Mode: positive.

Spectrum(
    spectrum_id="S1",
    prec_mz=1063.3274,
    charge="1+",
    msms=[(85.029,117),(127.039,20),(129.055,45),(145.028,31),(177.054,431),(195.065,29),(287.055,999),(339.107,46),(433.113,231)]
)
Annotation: Main product ions: 287.055 C15H11O6+, 177.054 C10H9O3+. Composition C49H59O26+; not identified further. Class: Flavonoids. (p = 1.00). Observed at 4.5 min.

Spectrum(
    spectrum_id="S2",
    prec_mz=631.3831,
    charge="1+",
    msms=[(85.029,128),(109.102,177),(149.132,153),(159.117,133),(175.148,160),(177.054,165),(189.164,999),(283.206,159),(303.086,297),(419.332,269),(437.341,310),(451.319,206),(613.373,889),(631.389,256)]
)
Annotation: Fragment formulas: 613.373 C36H53O8+, 451.319 C30H43O3+, 437.341 C30H45O2+, 419.332 C30H43O+, 303.086 C16H15O6+, 189.164 C14H21+. Composition C36H55O9+; not identified further. (p = 0.99). Observed at 5.0 min.

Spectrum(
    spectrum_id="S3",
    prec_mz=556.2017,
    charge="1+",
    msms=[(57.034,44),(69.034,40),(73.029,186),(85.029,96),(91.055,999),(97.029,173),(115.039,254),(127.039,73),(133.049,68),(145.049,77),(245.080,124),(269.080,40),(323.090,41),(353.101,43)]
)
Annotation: Assigned ions: 115.039 C5H7O3+, 91.055 C7H7+, 73.029 C3H5O2+. C25H34NO13+; most likely C25H30O13 as [M+NH4]+. No structure assigned. (p = 0.99). Observed at 4.9 min.
Chance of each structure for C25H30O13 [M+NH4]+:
- O=C(OCc1ccccc1)c1cc(O)ccc1OC1OC(COC2OCC(O)C(O)C2O)C(O)C(O)C1O (in silico) 0.08
- O=C(OCc1ccccc1)c1c(O)cccc1OC1OC(COC2OCC(O)C(O)C2O)C(O)C(O)C1O (in silico) 0.05
- O=C(OCc1ccccc1)c1ccc(OC2OC(COC3OCC(O)C(O)C3O)C(O)C(O)C2O)cc1O 0.04
- none of these 0.83

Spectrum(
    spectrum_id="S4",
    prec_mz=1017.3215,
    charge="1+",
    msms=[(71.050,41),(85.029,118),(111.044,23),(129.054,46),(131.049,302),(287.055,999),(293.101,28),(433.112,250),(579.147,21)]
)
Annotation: Main product ions: 433.112 C21H21O10+, 287.055 C15H11O6+, 131.049 C9H7O+, 85.029 C4H5O2+. Composition C48H57O24+; not identified further. Class: Flavonoids. (p = 1.00). Observed at 4.8 min.

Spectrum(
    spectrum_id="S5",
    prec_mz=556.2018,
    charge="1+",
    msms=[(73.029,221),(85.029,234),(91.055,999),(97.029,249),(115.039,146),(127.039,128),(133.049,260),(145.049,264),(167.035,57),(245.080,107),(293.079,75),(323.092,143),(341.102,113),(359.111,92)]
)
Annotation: Fragment formulas: 145.049 C6H9O4+, 133.049 C5H9O4+, 91.055 C7H7+. C25H34NO13+; most likely C25H30O13 as [M+NH4]+. No structure assigned. (p = 0.97). Observed at 4.8 min.
Chance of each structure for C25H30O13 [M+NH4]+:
- O=C(OCc1ccccc1)c1cc(O)ccc1OC1OC(COC2OCC(O)C(O)C2O)C(O)C(O)C1O (in silico) 0.08
- O=C(OCc1ccccc1)c1c(O)cccc1OC1OC(COC2OCC(O)C(O)C2O)C(O)C(O)C1O (in silico) 0.05
- O=C(OCc1ccccc1)c1ccc(OC2OC(COC3OCC(O)C(O)C3O)C(O)C(O)C2O)cc1O 0.04
- none of these 0.83

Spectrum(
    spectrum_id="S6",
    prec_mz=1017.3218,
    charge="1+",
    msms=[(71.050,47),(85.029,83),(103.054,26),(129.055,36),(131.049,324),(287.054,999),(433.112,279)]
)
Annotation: Assigned ions: 433.112 C21H21O10+, 287.054 C15H11O6+, 131.049 C9H7O+, 85.029 C4H5O2+, 71.050 C4H7O+. Composition C48H57O24+; not identified further. Class: Flavonoids. (p = 1.00). Observed at 4.8 min.

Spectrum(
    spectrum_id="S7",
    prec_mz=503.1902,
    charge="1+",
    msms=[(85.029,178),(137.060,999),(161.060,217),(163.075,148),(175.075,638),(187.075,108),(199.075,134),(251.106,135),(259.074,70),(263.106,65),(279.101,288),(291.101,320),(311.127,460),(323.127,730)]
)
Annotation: Peaks explained: 323.127 C20H19O4+, 311.127 C19H19O4+, 291.101 C19H15O3+, 279.101 C18H15O3+, 175.075 C11H11O2+, 137.060 C8H9O2+. Composition C26H31O10+; not identified further. (p = 1.00). Observed at 4.8 min.

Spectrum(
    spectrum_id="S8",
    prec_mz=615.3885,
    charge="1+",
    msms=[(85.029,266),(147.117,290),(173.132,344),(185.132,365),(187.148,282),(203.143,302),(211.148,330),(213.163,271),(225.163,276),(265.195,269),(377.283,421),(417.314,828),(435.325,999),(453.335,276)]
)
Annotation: Fragment formulas: 435.325 C30H43O2+, 417.314 C30H41O+, 377.283 C27H37O+. Composition C36H55O8+; not identified further. (p = 1.00). Observed at 4.9 min.

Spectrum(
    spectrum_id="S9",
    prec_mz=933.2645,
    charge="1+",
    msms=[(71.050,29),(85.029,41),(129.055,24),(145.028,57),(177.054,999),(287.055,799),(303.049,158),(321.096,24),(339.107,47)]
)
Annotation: Fragments: 287.055 C15H11O6+, 177.054 C10H9O3+. Composition C43H49O23+; not identified further. (p = 1.00). Observed at 4.7 min.

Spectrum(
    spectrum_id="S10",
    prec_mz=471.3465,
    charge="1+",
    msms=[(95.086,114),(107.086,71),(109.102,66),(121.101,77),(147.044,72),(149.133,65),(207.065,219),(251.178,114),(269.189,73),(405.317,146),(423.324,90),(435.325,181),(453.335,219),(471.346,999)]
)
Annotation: Main product ions: 453.335 C30H45O3+, 435.325 C30H43O2+, 405.317 C29H41O+, 251.178 C19H23+, 207.065 C11H11O4+, 95.086 C7H11+. Composition C30H47O4+; not identified further. (p = 0.99). Observed at 4.9 min.

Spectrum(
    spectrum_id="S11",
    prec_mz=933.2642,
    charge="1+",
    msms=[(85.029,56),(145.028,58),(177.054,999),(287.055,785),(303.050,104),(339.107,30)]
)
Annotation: Fragments: 287.055 C15H11O6+, 177.054 C10H9O3+. Composition C43H49O23+; not identified further. Class: Flavonoids. (p = 1.00). Observed at 4.7 min.

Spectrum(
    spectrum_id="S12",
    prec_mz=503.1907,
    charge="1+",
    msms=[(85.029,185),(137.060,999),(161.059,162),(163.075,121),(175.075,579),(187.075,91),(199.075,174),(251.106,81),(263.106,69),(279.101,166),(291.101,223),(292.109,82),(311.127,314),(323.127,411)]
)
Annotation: Peaks explained: 175.075 C11H11O2+, 137.060 C8H9O2+. Composition C26H31O10+; not identified further. (p = 1.00). Observed at 4.7 min.

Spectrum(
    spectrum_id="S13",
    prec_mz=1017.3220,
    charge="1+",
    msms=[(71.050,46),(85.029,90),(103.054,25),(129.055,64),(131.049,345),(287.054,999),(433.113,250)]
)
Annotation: Peaks explained: 433.113 C21H21O10+, 287.054 C15H11O6+, 131.049 C9H7O+, 129.055 C6H9O3+, 85.029 C4H5O2+, 71.050 C4H7O+. Composition C48H57O24+; not identified further. Class: Flavonoids. (p = 1.00). Observed at 4.8 min.

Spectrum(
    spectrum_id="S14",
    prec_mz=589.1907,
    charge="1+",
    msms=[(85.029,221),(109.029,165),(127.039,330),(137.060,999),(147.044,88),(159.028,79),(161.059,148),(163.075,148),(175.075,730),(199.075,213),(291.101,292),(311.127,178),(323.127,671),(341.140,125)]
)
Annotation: Main product ions: 323.127 C20H19O4+, 175.075 C11H11O2+, 137.060 C8H9O2+, 127.039 C6H7O3+. Composition C29H33O13+; not identified further. (p = 0.99). Observed at 5.0 min.

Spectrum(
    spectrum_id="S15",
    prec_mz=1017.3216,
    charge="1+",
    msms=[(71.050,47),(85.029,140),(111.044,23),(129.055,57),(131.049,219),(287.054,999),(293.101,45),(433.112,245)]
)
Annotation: Assigned ions: 433.112 C21H21O10+, 287.054 C15H11O6+, 131.049 C9H7O+. Composition C48H57O24+; not identified further. (p = 1.00). Observed at 4.9 min.

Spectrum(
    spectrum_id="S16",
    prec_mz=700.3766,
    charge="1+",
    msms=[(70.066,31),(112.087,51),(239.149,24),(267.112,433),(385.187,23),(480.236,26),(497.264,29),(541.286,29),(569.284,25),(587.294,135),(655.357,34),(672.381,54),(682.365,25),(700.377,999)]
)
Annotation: Main product ions: 672.381 C38H48F2N7O2+, 267.112 C16H15N2O2+, 112.087 C5H10N3+. C39H48F2N7O3+ fits the precursor and fragments; [M+H]+ of C39H47F2N7O3. Structure not assigned. Observed at 5.0 min.

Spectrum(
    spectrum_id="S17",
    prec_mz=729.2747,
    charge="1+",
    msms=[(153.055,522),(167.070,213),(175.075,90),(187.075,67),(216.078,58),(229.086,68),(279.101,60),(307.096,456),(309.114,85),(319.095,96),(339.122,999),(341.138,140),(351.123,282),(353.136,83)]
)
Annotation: Main product ions: 339.122 C20H19O5+, 307.096 C19H15O4+, 153.055 C8H9O3+. Composition C37H45O15+; not identified further. (p = 0.92). Observed at 4.7 min.

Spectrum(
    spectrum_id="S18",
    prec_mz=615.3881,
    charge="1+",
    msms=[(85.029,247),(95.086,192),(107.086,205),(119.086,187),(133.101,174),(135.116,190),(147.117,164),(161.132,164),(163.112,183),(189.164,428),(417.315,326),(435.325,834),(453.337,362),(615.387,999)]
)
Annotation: Composition C36H55O8+; not identified further. (p = 1.00). Observed at 4.6 min.

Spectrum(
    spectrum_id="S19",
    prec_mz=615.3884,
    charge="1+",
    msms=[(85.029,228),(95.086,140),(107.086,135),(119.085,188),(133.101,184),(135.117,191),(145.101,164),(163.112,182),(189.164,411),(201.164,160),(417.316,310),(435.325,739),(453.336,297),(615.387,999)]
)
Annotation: Fragment formulas: 435.325 C30H43O2+, 189.164 C14H21+. Composition C36H55O8+; not identified further. (p = 1.00). Observed at 4.6 min.

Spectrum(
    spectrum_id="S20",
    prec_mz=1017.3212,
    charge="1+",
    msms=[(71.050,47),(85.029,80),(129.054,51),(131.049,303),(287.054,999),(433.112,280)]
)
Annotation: Fragment formulas: 433.112 C21H21O10+, 287.054 C15H11O6+, 131.049 C9H7O+, 129.054 C6H9O3+, 85.029 C4H5O2+, 71.050 C4H7O+. Composition C48H57O24+; not identified further. Class: Flavonoids. (p = 1.00). Observed at 4.9 min.

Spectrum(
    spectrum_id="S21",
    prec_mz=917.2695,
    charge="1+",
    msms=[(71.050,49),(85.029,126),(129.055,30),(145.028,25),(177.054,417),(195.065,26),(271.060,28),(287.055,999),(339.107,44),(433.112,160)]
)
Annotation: Assigned ions: 287.055 C15H11O6+, 177.054 C10H9O3+. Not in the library, but it fragments like a known compound (CC1OC(OCC2OC(Oc3c(-c4ccc(O)cc4)oc4cc(OC5OC(C)C(O)C(O)C5O)cc(O)c4c3=O)C(O)C(O)C2OC(=O)C=Cc2ccc(O)cc2)C(O)C(O)C1O) offset by +30.0106 = +CH2O. Likely C43H48O22, observed as [M+H]+. The scaffold is a hypothesis. Observed at 4.4 min.

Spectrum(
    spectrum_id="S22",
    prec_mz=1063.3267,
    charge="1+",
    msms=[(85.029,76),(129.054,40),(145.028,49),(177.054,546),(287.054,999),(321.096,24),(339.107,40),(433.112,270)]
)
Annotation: Fragment formulas: 433.112 C21H21O10+, 287.054 C15H11O6+, 177.054 C10H9O3+, 145.028 C9H5O2+, 85.029 C4H5O2+. Composition C49H59O26+; not identified further. Class: Flavonoids. (p = 1.00). Observed at 4.5 min.

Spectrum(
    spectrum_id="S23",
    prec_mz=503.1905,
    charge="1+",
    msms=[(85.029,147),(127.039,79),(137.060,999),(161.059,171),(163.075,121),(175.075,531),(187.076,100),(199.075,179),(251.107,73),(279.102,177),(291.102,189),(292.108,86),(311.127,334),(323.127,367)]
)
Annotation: Main product ions: 323.127 C20H19O4+, 311.127 C19H19O4+, 291.102 C19H15O3+, 199.075 C13H11O2+, 175.075 C11H11O2+, 137.060 C8H9O2+. Composition C26H31O10+; not identified further. (p = 1.00). Observed at 4.8 min.

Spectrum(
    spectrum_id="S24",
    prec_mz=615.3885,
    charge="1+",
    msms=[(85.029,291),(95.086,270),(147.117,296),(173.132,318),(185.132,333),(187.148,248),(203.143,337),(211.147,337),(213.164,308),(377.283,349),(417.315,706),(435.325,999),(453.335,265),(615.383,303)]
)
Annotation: Fragments: 435.325 C30H43O2+, 417.315 C30H41O+, 377.283 C27H37O+, 211.147 C16H19+, 203.143 C14H19O+, 185.132 C14H17+. Composition C36H55O8+; not identified further. (p = 1.00). Observed at 4.9 min.

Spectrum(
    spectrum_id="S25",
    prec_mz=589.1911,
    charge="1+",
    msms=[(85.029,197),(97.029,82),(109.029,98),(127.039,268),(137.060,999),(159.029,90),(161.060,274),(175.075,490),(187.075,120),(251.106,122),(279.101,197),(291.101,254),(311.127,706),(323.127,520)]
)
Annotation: Main product ions: 323.127 C20H19O4+, 311.127 C19H19O4+, 175.075 C11H11O2+, 161.060 C10H9O2+, 137.060 C8H9O2+, 127.039 C6H7O3+. Composition C29H33O13+; not identified further. (p = 0.99). Observed at 4.7 min.

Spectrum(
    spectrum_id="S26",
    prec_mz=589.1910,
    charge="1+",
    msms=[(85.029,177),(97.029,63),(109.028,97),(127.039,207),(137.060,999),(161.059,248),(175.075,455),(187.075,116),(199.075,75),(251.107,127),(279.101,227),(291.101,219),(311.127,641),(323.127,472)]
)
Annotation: Peaks explained: 323.127 C20H19O4+, 311.127 C19H19O4+, 137.060 C8H9O2+. Composition C29H33O13+; not identified further. (p = 0.99). Observed at 4.7 min.

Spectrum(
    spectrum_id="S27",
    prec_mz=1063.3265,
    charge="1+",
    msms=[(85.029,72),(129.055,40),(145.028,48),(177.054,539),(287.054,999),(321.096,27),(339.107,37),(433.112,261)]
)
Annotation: Fragment formulas: 433.112 C21H21O10+, 287.054 C15H11O6+, 177.054 C10H9O3+. Composition C49H59O26+; not identified further. Class: Flavonoids. (p = 1.00). Observed at 4.5 min.

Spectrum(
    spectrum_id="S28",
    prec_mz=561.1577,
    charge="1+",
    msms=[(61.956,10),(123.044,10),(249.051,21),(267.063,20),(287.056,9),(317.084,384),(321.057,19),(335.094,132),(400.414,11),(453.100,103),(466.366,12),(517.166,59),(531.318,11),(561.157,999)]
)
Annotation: Main product ions: 453.100 C18H22NaO12+, 335.094 C11H20NaO10+, 317.084 C11H18NaO9+. C25H30NaO13+; most likely C25H30O13 as [M+Na]+. No structure assigned. (p = 0.98). Observed at 4.8 min.
Chance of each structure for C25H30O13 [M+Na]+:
- O=C(OCc1ccccc1)c1c(O)cccc1OC1OC(COC2OCC(O)C(O)C2O)C(O)C(O)C1O (in silico) 0.15
- O=C(OCc1ccccc1)c1c(O)cccc1OC1OC(COC2OCC(O)(CO)C2O)C(O)C(O)C1O 0.08
- none of these 0.77

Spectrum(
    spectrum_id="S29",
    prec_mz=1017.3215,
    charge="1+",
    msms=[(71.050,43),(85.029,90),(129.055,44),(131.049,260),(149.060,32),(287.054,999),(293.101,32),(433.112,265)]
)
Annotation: Assigned ions: 433.112 C21H21O10+, 287.054 C15H11O6+, 131.049 C9H7O+, 85.029 C4H5O2+. Composition C48H57O24+; not identified further. Class: Flavonoids. (p = 1.00). Observed at 4.9 min.

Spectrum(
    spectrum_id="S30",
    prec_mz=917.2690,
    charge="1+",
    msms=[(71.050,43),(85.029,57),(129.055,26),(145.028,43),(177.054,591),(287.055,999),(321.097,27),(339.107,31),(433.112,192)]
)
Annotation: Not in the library, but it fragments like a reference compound (CC1OC(OCC2OC(Oc3c(-c4ccc(O)cc4)oc4cc(OC5OC(C)C(O)C(O)C5O)cc(O)c4c3=O)C(O)C(O)C2OC(=O)C=Cc2ccc(O)cc2)C(O)C(O)C1O) offset by +30.0106 = +CH2O. Likely C43H48O22, observed as [M+H]+. The link is tentative. Observed at 4.5 min.

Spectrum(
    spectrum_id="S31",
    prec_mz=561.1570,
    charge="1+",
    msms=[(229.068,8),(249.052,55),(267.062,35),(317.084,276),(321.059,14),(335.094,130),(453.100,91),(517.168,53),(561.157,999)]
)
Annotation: Fragment formulas: 453.100 C18H22NaO12+, 335.094 C11H20NaO10+, 317.084 C11H18NaO9+. C25H30NaO13+; most likely C25H30O13 as [M+Na]+. No structure assigned. (p = 0.99). Observed at 4.8 min.
Chance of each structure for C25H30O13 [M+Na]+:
- O=C(OCc1ccccc1)c1c(O)cccc1OC1OC(COC2OCC(O)C(O)C2O)C(O)C(O)C1O (in silico) 0.15
- O=C(OCc1ccccc1)c1c(O)cccc1OC1OC(COC2OCC(O)(CO)C2O)C(O)C(O)C1O 0.08
- none of these 0.77

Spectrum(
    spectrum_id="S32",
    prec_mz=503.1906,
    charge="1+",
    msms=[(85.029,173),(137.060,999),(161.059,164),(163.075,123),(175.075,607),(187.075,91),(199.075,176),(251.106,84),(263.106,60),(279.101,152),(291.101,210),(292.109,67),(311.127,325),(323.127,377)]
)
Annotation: Composition C26H31O10+; not identified further. (p = 1.00). Observed at 4.7 min.

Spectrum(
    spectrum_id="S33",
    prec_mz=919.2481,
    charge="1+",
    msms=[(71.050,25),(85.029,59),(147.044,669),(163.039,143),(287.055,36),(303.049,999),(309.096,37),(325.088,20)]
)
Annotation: Main product ions: 303.049 C15H11O7+, 163.039 C9H7O3+, 147.044 C9H7O2+, 85.029 C4H5O2+. Composition C42H47O23+; not identified further. Class: Flavonoids. (p = 1.00). Observed at 4.6 min.

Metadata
Source: Cladrastis kentukea
Mass spectrometer: Orbitrap Fusion
Run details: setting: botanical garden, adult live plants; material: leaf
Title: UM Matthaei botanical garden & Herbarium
Tags: Plant peptides
